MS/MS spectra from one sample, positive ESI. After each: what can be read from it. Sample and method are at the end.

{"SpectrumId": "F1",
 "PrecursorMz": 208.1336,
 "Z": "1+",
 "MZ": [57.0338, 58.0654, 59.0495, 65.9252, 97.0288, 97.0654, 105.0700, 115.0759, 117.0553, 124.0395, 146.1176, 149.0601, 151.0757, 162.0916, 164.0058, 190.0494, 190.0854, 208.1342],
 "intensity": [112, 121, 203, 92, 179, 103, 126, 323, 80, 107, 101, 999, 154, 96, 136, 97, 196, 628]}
Composition C12H18NO2+; not identified further. Elutes at 4.9 min.
Candidates for C12H18NO2 [M]+, with the chance of each: 12% CC(=O)OC(c1ccccc1)[N+](C)(C)C (in silico); 6% CC(=O)Oc1cccc(C[N+](C)(C)C)c1 (in silico); 3% Benzoylcholine, C[N+](C)(C)CCOC(=O)c1ccccc1; 79% other
Annotated peaks: m/z 57.0338 C3H5O+; m/z 58.0654 C3H8N+; m/z 59.0495 C3H7O+; m/z 97.0288 C5H5O2+; m/z 97.0654 C6H9O+; m/z 105.0700 C8H9+; m/z 115.0759 C6H11O2+ (loss of C6H7N); m/z 124.0395 C6H6NO2+ (loss of C6H12); m/z 149.0601 C9H9O2+ (loss of C3H9N); m/z 151.0757 C9H11O2+ (loss of C3H7N); m/z 162.0916 C10H12NO+ (loss of C2H6O); m/z 208.1342 C12H18NO2+ precursor

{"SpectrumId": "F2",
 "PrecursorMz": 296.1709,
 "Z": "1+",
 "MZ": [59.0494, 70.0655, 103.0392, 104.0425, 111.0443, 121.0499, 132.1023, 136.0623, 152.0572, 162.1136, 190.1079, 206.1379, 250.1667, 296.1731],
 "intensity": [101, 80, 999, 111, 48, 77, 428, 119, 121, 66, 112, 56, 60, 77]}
C12H26NO7+; most likely C12H25NO7 as [M+H]+. No structure assigned. Likely class: Carboxylic acids and derivatives. Elutes at 4.9 min.
Annotated peaks: m/z 59.0494 C3H7O+; m/z 70.0655 C4H8N+; m/z 103.0392 C4H7O3+; m/z 111.0443 C6H7O2+; m/z 121.0499 C4H9O4+; m/z 132.1023 C6H14NO2+; m/z 162.1136 C7H16NO3+; m/z 190.1079 C8H16NO4+; m/z 296.1731 C12H26NO7+ precursor

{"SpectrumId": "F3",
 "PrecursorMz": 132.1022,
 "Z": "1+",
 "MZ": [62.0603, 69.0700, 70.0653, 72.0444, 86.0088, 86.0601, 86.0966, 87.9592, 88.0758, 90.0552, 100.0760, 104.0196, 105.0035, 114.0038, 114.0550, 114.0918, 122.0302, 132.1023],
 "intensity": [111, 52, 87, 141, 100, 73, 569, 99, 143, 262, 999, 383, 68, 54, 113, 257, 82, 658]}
C6H14NO2+; most likely C6H13NO2 as [M+H]+. No structure assigned. Elutes at 4.9 min.
Candidates for C6H13NO2 [M+H]+, with the chance of each: 13% Leucine, CC(C)CC(N)C(=O)O; 5% NAE 4:0, CCCC(=O)NCCO; 3% N-(2-hydroxyethyl)-2-methylpropanamide, CC(C)C(=O)NCCO; 79% other
Annotated peaks: m/z 62.0603 C2H8NO+ (loss of C4H6O); m/z 69.0700 C5H9+ (loss of CH5NO2); m/z 70.0653 C4H8N+ (loss of C2H6O2); m/z 72.0444 C3H6NO+ (loss of C3H8O); m/z 86.0601 C4H8NO+ (loss of C2H6O); m/z 86.0966 C5H12N+ (loss of CH2O2); m/z 88.0758 C4H10NO+ (loss of C2H4O); m/z 90.0552 C3H8NO2+ (loss of C3H6); m/z 100.0760 C5H10NO+ (loss of CH4O); m/z 114.0918 C6H12NO+ (loss of H2O); m/z 132.1023 C6H14NO2+ precursor

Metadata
Instrument: Q Exactive
Preparation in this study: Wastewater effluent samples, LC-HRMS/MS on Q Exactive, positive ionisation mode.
Material: wastewater effluent
Method: positive mode LC-MS/MS Q Exactive
Title: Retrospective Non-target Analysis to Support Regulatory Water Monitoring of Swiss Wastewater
